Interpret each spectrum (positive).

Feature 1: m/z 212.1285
55.0548	6	C4H7+ (loss of C7H11NO3)
69.0701	3	C5H9+ (loss of C6H9NO3)
70.0656	7	C4H8N+ (loss of C7H10O3)
71.0690	4
83.0858	5	C6H11+ (loss of C5H7NO3)
86.0967	4	C5H12N+ (loss of C6H6O3)
124.0756	5	C7H10NO+ (loss of C4H8O2)
128.9508	4
130.0500	28	C5H8NO3+ (loss of C6H10)
152.0708	3	C8H10NO2+ (loss of C3H8O)
166.0325	15
168.1024	5	C9H14NO2+ (loss of C2H4O)
170.0815	8	C8H12NO3+ (loss of C3H6)
212.1284	100	C11H18NO3+ (precursor)
Assignment: Composition C11H18NO3+; not identified further. Estimated probability 0.94. Retention time: 268 s.

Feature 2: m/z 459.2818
70.0655	4
72.0813	3
86.0967	4
87.0444	8	C4H7O2+
89.0599	100	C4H9O2+ from *CCOCCO
117.8519	2
126.8622	2
131.0704	2
133.0860	59
160.8819	3
177.1124	11	C8H17O4+ from *CCOCCOCCOCCO
191.0356	2
363.0162	2
Assignment: C20H42O11, seen as [M+H]+; assigned to decaethylene glycol, OCCOCCOCCOCCOCCOCCOCCOCCOCCOCCO. Class: Organooxygen compounds. Estimated probability 0.91. Retention time: 280 s.
Ranked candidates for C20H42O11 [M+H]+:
0.91 decaethylene glycol, OCCOCCOCCOCCOCCOCCOCCOCCOCCOCCO
0.09 something else

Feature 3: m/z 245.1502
70.0291	5	C3H4NO+ (loss of C8H17NO3)
70.0656	3
95.0857	4
121.1012	3
123.0806	3
138.1277	3
140.1071	16	C8H14NO+ (loss of C3H7NO3)
149.0962	4
158.1178	11	C8H16NO2+ (loss of C3H5NO2)
166.1230	12	C10H16NO+ (loss of CH5NO3)
184.1334	14	C10H18NO2+ (loss of CH3NO2)
209.1288	100	C11H17N2O2+ (loss of 2 H2O)
227.1394	59	C11H19N2O3+ (loss of H2O)
245.1501	34	C11H21N2O4+ (precursor)
Assignment: C11H21N2O4+; most likely C11H20N2O4 as [M+H]+. No structure assigned. Estimated probability 0.98. Retention time: 284 s.

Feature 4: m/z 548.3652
86.0967	4
87.0442	5	C4H7O2+
89.0599	100	C4H9O2+
103.8682	3
119.0414	3
131.0708	3
133.0860	56
177.1125	15	C8H17O4+
244.8091	3
307.9921	3
390.4285	3
395.8408	3
503.3072	6	C22H47O12+ (loss of C2H7N)
535.9697	4
Assignment: C24H54NO12+; most likely C24H50O12 as [M+NH4]+. No structure assigned. Estimated probability 0.93. Retention time: 293 s.
Ranked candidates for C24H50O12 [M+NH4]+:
0.13 CCOCCOCCOCCOCCOCCOCCOCCOCCOCCOCCOCCO (in silico)
0.87 something else

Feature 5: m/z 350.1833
91.9007	2
93.0701	2
95.0857	2
97.1012	2
135.1168	3
136.0620	74	C5H6N5+
152.0569	90	C5H6N5O+ (loss of C11H18O3)
153.1280	2
260.2229	2
332.1722	52	C16H22N5O3+ (loss of H2O)
350.1829	100	C16H24N5O4+ (precursor)
Assignment: C16H24N5O4+; most likely C16H23N5O4 as [M+H]+. No structure assigned. Estimated probability 0.95. Retention time: 301 s.
Ranked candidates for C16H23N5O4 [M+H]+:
0.21 O=C(O)CCCCCCCCCC(=O)Nc1nc2[nH]cnc2c(=O)[nH]1 (in silico)
0.79 something else

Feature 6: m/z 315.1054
59.0497	8	C3H7O+
86.0651	1
97.9111	1
103.9476	1
105.0706	1
131.0704	33	C6H11O3+ (loss of C6H9NaO5)
153.0524	4	C6H10NaO3+ (loss of C6H10O5)
185.0423	60	C6H10NaO5+ (loss of C6H10O3)
199.1830	1
203.0910	9	C9H15O5+ (loss of C3H5NaO3)
225.0741	4	C9H14NaO5+ (loss of C3H6O3)
271.0787	4	C10H16NaO7+ (loss of C2H4O)
271.2965	1
315.1053	100	C12H20NaO8+ (precursor)
Assignment: C12H20NaO8+; most likely C12H20O8 as [M+Na]+. No structure assigned. Estimated probability 0.98. Retention time: 303 s.

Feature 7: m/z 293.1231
59.0497	18	C3H7O+
81.0700	5	C6H9+
85.0649	6	C5H9O+
89.0600	15	C4H9O2+
95.0857	5	C7H11+ (loss of C5H10O8)
109.1014	17	C8H13+ (loss of C4H8O8)
131.0706	75	C6H11O3+ (loss of C6H10O5)
155.1069	9	C9H15O2+ (loss of C3H6O6)
165.0010	6
173.1178	14	C9H17O3+ (loss of C3H4O5)
203.0917	100	C9H15O5+ (loss of C3H6O3)
208.9897	10
235.9492	4
275.1512	6
Assignment: C12H21O8+; most likely C12H20O8 as [M+H]+. No structure assigned. Estimated probability 0.96. Retention time: 305 s.

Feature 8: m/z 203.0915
55.0545	3
59.0497	84	C3H7O+ (loss of C6H8O4)
85.0651	9	C5H9O+ (loss of C4H6O4)
89.0599	66	C4H9O2+ (loss of C5H6O3)
101.0437	3
103.0755	7	C5H11O2+ (loss of C4H4O3)
131.0702	31	C6H11O3+ (loss of C3H4O2)
145.0498	4	C6H9O4+ (loss of C3H6O)
162.1893	3
186.9287	3
203.0916	100	C9H15O5+ (precursor)
Assignment: The ion is best explained as C9H15O5+. Possibly an in-source product of scan 7. Retention time: 307 s.

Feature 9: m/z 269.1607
81.0701	1
83.0495	1
93.0700	1
121.1012	1
135.0808	3	C9H11O+ (loss of C3H10N4O2)
153.0915	1
166.1223	1
191.1180	1
206.1290	4	C11H16N3O+ (loss of CH5NO2)
209.1287	37	C11H17N2O2+ (loss of CH4N2O)
227.1394	31	C11H19N2O3+ (loss of CH2N2)
234.1241	24	C12H16N3O2+ (loss of H2O + NH3)
251.1500	3	C12H19N4O2+ (loss of H2O)
269.1612	100	C12H21N4O3+ (precursor)
Assignment: Formula only (level 4): C12H20N4O3, [M+H]+. Retention time: 307 s.

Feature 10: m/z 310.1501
59.0497	8	C3H7O+
71.0495	3
85.0650	1
89.0598	9	C4H9O2+
95.0855	2
103.0754	1
127.1118	2
131.0704	34	C6H11O3+ (loss of C6H13NO5)
135.1171	2
145.0493	4	C6H9O4+ (loss of C6H15NO4)
152.0569	24
203.0915	100	C9H15O5+ (loss of C3H9NO3)
275.1126	14	C12H19O7+ (loss of H2O + NH3)
286.9222	2
Assignment: C12H24NO8+; most likely C12H20O8 as [M+NH4]+. No structure assigned. Estimated probability 0.97. Retention time: 308 s.

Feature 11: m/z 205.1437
55.0548	7	C4H7+ (loss of C6H14O4)
55.9349	5
67.0547	38	C5H7+ (loss of C5H14O4)
81.0702	100	C6H9+ (loss of C4H12O4)
83.0859	3
105.9348	4
113.9641	3
123.1170	100	C9H15+ (loss of CH6O4)
123.9457	3
128.9509	7
141.1276	25	C9H17O+ (loss of CH2O2 + H2O)
159.1376	7	C9H19O2+ (loss of CH2O2)
163.9406	15
181.9511	4
Assignment: C10H21O4+; most likely C10H20O4 as [M+H]+. No structure assigned. Estimated probability 0.96. Retention time: 317 s.
Ranked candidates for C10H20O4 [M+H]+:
0.15 2,10-dihydroxydecanoic acid, O=C(O)C(O)CCCCCCCCO
0.85 something else

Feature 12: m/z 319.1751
67.0546	47	C5H7+
69.0339	60	C4H5O+
81.0337	25	C5H5O+
83.0494	27	C5H7O+
95.0492	14	C6H7O+
109.1012	100	C8H13+
111.0442	45	C6H7O2+
119.0856	14	C9H11+
129.0547	67	C6H9O3+ (loss of C9H18O4)
147.0653	29	C6H11O4+ (loss of C9H16O3)
155.1066	31	C9H15O2+ (loss of C6H12O5)
173.1174	58	C9H17O3+ (loss of C6H10O4)
283.1541	36	C15H23O5+ (loss of 2 H2O)
301.1646	55	C15H25O6+ (loss of H2O)
Assignment: Composition C15H27O7+; not identified further. Estimated probability 0.99. Retention time: 321 s.

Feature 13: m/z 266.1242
59.0497	3
69.0703	16	C5H9+ (loss of C5H11NO7)
77.0600	29	C3H9O2+ (loss of C7H11NO5)
87.0807	2
89.0599	14	C4H9O2+ (loss of C6H11NO5)
105.0548	100	C4H9O3+ (loss of C6H11NO4)
131.0705	13	C6H11O3+ (loss of C4H9NO4)
145.0496	6	C6H9O4+ (loss of C4H11NO3)
149.0811	3
152.1071	2
159.1018	31	C8H15O3+ (loss of C2H5NO4)
177.0760	7	C7H13O5+ (loss of C3H7NO2)
217.0712	1
231.1226	7
Assignment: C10H20NO7+; most likely C10H16O7 as [M+NH4]+. No structure assigned. Estimated probability 0.90. Retention time: 322 s.

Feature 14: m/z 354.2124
69.0339	98	C4H5O+
83.0495	27	C5H7O+
85.0285	18	C4H5O2+
99.0443	31	C5H7O2+
109.1015	20	C8H13+
111.0442	32	C6H7O2+
129.0546	60	C6H9O3+
139.1122	12	C9H15O+
147.0652	80	C6H11O4+
155.1068	19	C9H15O2+ (loss of C6H17NO6)
165.0759	100	C6H13O5+ (loss of C9H19NO3)
173.1174	22	C9H17O3+ (loss of C6H15NO5)
283.1538	37	C15H23O5+ (loss of H9NO3)
301.1645	43	C15H25O6+ (loss of 2 H2O + NH3)
Assignment: The ion is best explained as C15H32NO8+. Retention time: 323 s.

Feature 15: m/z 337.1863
69.0339	100	C4H5O+
83.0494	23	C5H7O+
85.0286	21	C4H5O2+
87.0443	12	C4H7O2+
99.0442	23	C5H7O2+
109.1013	22	C8H13+
111.0442	34	C6H7O2+
129.0547	56	C6H9O3+
147.0653	70	C6H11O4+ (loss of C9H18O4)
155.1069	16	C9H15O2+ (loss of C6H14O6)
165.0760	74	C6H13O5+ (loss of C9H16O3)
173.1175	19	C9H17O3+ (loss of C6H12O5)
283.1543	26	C15H23O5+ (loss of 3 H2O)
301.1649	27	C15H25O6+ (loss of 2 H2O)
Assignment: Ion formula probably C15H29O8+. Estimated probability 0.58. Retention time: 324 s.

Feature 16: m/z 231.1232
59.0497	4
67.0549	3
69.0703	100	C5H9+ (loss of C6H10O5)
81.0702	3
89.0599	21	C4H9O2+ (loss of C7H10O3)
91.0390	7	C3H7O3+ (loss of C8H12O2)
93.0703	4
97.0651	3
107.0857	3
121.1017	5
128.9509	3
139.1121	5	C9H15O+ (loss of C2H4O4)
170.1183	6
231.1225	16	C11H19O5+ (precursor)
Assignment: Composition C11H19O5+; not identified further. Estimated probability 0.99. Retention time: 325 s.

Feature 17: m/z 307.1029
63.0446	32	C2H7O2+
69.0339	7	C4H5O+
89.0599	73	C4H9O2+
91.0391	100	C3H7O3+
99.0442	6	C5H7O2+
109.1013	12	C8H13+ (loss of C4H6O9)
117.0547	50	C5H9O3+ (loss of C7H10O6)
135.0654	39	C5H11O4+ (loss of C7H8O5)
145.0498	32	C6H9O4+ (loss of C6H10O5)
163.0604	28	C6H11O5+ (loss of C6H8O4)
173.1176	12	C9H17O3+ (loss of C3H2O6)
217.0710	12	C9H13O6+ (loss of C3H6O3)
271.1546	10
289.1999	5
Assignment: Composition C12H19O9+; not identified further. Estimated probability 0.95. Retention time: 325 s.

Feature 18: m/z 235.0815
63.0446	44	C2H7O2+ (loss of C7H8O5)
89.0599	36	C4H9O2+ (loss of C5H6O5)
91.0391	100	C3H7O3+ (loss of C6H8O4)
117.0548	25	C5H9O3+ (loss of C4H6O4)
119.0181	3
119.0862	4
135.0657	5	C5H11O4+ (loss of C4H4O3)
145.0504	2
155.0292	5
161.0973	2
163.0606	3
182.0342	10
191.0394	2
217.1595	3
Assignment: C9H15O7+; most likely C9H14O7 as [M+H]+. No structure assigned. Estimated probability 0.94. Retention time: 326 s.
Ranked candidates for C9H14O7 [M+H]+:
0.33 2-[2-(2-hydroxypropanoyloxy)propanoyloxy]propanoic acid, CC(O)C(=O)OC(C)C(=O)OC(C)C(=O)O
0.05 CC(O)C(=O)OC(=O)C(C)OC(=O)C(C)O
0.04 COC(=O)COC(=O)C(C)OC(=O)C(C)O
0.58 something else

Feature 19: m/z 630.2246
63.0445	13	C2H7O2+
89.0599	65	C4H9O2+
91.0391	73	C3H7O3+
117.0547	72	C5H9O3+
135.0653	69	C5H11O4+
145.0497	54	C6H9O4+
163.0603	100	C6H11O5+
189.0760	51	C8H13O5+
217.0709	49	C9H13O6+
235.0814	32	C9H15O7+
261.0976	7	C11H17O7+
289.0926	4
307.1032	6	C12H19O9+
324.1298	50	C12H22NO9+
Assignment: Composition C24H40NO18+; not identified further. Estimated probability 0.91. Retention time: 327 s.

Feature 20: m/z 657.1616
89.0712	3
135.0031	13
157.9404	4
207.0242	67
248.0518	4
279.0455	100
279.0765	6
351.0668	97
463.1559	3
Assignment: Unassigned. Retention time: 329 s.

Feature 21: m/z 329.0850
58.9996	1
68.9689	1
73.0651	5	C4H9O+
91.8892	4
145.0862	12	C7H13O3+ (loss of C5H5NaO6)
167.0685	1	C7H12NaO3+ (loss of C5H6O6)
185.0421	12	C6H10NaO5+ (loss of C6H8O4)
195.9878	1
217.1078	2	C10H17O5+ (loss of C2HNaO4)
239.0893	2	C10H16NaO5+ (loss of C2H2O4)
257.0637	28	C9H14NaO7+ (loss of C3H4O2)
269.2625	1
285.0956	1	C11H18NaO7+ (loss of CO2)
329.0854	100	C12H18NaO9+ (precursor)
Assignment: C12H18NaO9+; most likely C12H18O9 as [M+Na]+. No structure assigned. Estimated probability 0.98. Retention time: 336 s.
Ranked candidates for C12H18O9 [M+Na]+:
0.28 CC(O)C(=O)OC(C)C(=O)OC(C)C(=O)OC(C)C(=O)O
0.72 something else

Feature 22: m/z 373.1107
91.8860	1
91.8916	1
117.0549	9	C5H9O3+
185.0423	4	C6H10NaO5+ (loss of C8H12O5)
189.0762	13	C8H13O5+ (loss of C6H9NaO5)
201.0549	1
211.0581	7	C8H12NaO5+ (loss of C6H10O5)
257.0634	52	C9H14NaO7+ (loss of C5H8O3)
261.0960	2
262.7800	1
283.0790	1
301.0899	3	C11H18NaO8+ (loss of C3H4O2)
369.9214	1
373.1109	100	C14H22NaO10+ (precursor)
Assignment: C14H22NaO10+; most likely C14H22O10 as [M+Na]+. No structure assigned. Class: Carboxylic acids and derivatives. Estimated probability 0.99. Retention time: 337 s.
Ranked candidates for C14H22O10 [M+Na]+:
0.08 CC(O)C(=O)OC(C)C(=O)OCCOC(=O)C(C)OC(=O)C(C)O
0.04 bis[2-(2-hydroxypropanoyloxy)ethyl] butanedioate, CC(O)C(=O)OCCOC(=O)CCC(=O)OCCOC(=O)C(C)O
0.03 bis[1-(2-hydroxyethoxy)-1-oxopropan-2-yl] butanedioate, CC(OC(=O)CCC(=O)OC(C)C(=O)OCCO)C(=O)OCCO
0.85 something else

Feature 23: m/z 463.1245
86.0967	9
301.0709	8	C16H13O6+ (loss of C6H10O5)
313.0710	100	C17H13O6+ (loss of C5H10O5)
325.0712	7	C18H13O6+ (loss of C4H10O5)
343.0814	82	C18H15O7+ (loss of C4H8O4)
353.1021	9	C20H17O6+ (loss of C2H6O5)
367.0815	45	C20H15O7+ (loss of C2H8O4)
381.0998	7
391.0797	10
397.0925	16	C21H17O8+ (loss of CH6O3)
409.0928	14	C22H17O8+ (loss of 3 H2O)
427.1027	17	C22H19O9+ (loss of 2 H2O)
445.1140	13	C22H21O10+ (loss of H2O)
463.1235	17	C22H23O11+ (precursor)
Assignment: Composition C22H23O11+; not identified further. Class: Flavonoids. Estimated probability 1.00. Retention time: 337 s.

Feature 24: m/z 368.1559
59.9973	1
73.0288	4
89.0598	5	C4H9O2+
91.8867	4
117.0548	75	C5H9O3+
136.0620	2
142.1306	2
145.0496	3
189.0759	100	C8H13O5+ (loss of C6H13NO5)
233.1038	3
261.0972	30	C11H17O7+ (loss of C3H9NO3)
279.1088	9	C11H19O8+ (loss of C3H7NO2)
Assignment: C14H26NO10+; most likely C14H22O10 as [M+NH4]+. No structure assigned. Estimated probability 0.99. Retention time: 339 s.
Ranked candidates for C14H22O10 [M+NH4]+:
0.46 CC(O)C(=O)OC(C)C(=O)OCCOC(=O)C(C)OC(=O)C(C)O
0.54 something else

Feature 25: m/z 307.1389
55.0548	5	C4H7+
63.0446	2
73.0652	23	C4H9O+
89.0599	27	C4H9O2+
91.0392	6	C3H7O3+
113.0599	4
117.0547	3
135.0654	2
145.0497	4
145.0861	38	C7H13O3+ (loss of C6H10O5)
156.0429	2
217.1074	100	C10H17O5+ (loss of C3H6O3)
237.0310	2
289.1807	2
Assignment: Composition C13H23O8+; not identified further. Estimated probability 0.95. Retention time: 342 s.

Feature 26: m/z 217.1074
55.0548	23	C4H7+ (loss of C6H10O5)
63.0446	6	C2H7O2+ (loss of C8H10O3)
73.0652	24	C4H9O+ (loss of C6H8O4)
86.0603	2
89.0599	79	C4H9O2+ (loss of C6H8O3)
91.0391	13	C3H7O3+ (loss of C7H10O2)
97.0649	1
117.0550	3
145.0499	8	C6H9O4+ (loss of C4H8O)
145.0862	5	C7H13O3+ (loss of C3H4O2)
157.0862	2
217.1074	100	C10H17O5+ (precursor)
Assignment: Level 4: C10H17O5+. May be an in-source fragment of scan 25. Retention time: 345 s.

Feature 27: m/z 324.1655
55.0548	3
63.0445	2
73.0652	11	C4H9O+
89.0599	18	C4H9O2+
91.0391	6	C3H7O3+
117.0548	3
135.0652	2
145.0497	6	C6H9O4+ (loss of C7H17NO4)
145.0861	38	C7H13O3+ (loss of C6H13NO5)
163.0604	1
217.1074	100	C10H17O5+ (loss of C3H9NO3)
283.0502	2
289.1284	14	C13H21O7+ (loss of H2O + NH3)
Assignment: Composition C13H26NO8+; not identified further. Estimated probability 0.98. Retention time: 347 s.

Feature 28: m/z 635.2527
73.0651	5	C4H9O+
145.0861	20	C7H13O3+
167.0681	3
185.0424	25	C6H10NaO5+
217.1075	3
239.0893	2
257.0637	4	C9H14NaO7+
285.0947	2
329.1212	100	C13H22NaO8+
Assignment: Composition C26H44NaO16+; not identified further. Estimated probability 0.94. Retention time: 348 s.

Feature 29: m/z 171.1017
55.0548	94	C4H7+ (loss of C5H8O3)
67.0547	16	C5H7+ (loss of C4H8O3)
69.0703	14	C5H9+ (loss of C4H6O3)
72.0448	35
79.0546	18	C6H7+ (loss of C3H8O3)
81.0702	19	C6H9+ (loss of C3H6O3)
83.0858	64	C6H11+ (loss of C3H4O3)
89.0711	51
97.1014	100	C7H13+ (loss of C2H2O3)
107.0857	24	C8H11+ (loss of CH2O2 + H2O)
125.0963	29	C8H13O+ (loss of CH2O2)
130.0082	18
130.0502	12
148.0187	15
Assignment: Composition C9H15O3+; not identified further. Class: Lactones. Estimated probability 1.00. Retention time: 349 s.

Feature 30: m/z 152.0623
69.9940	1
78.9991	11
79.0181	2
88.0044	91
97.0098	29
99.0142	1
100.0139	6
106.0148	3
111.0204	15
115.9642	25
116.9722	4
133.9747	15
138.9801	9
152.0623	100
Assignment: Unassigned. Retention time: 349 s.

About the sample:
Acquired on: Q Exactive
Study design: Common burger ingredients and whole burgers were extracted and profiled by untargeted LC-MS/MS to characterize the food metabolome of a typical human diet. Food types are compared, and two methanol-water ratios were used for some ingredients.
Run details: method: reverse phase C18, positive ESI, Q Exactive; extract: methanol-water 1:1; material: Pickles
Data set: Burger ingredients common human diet
Accession: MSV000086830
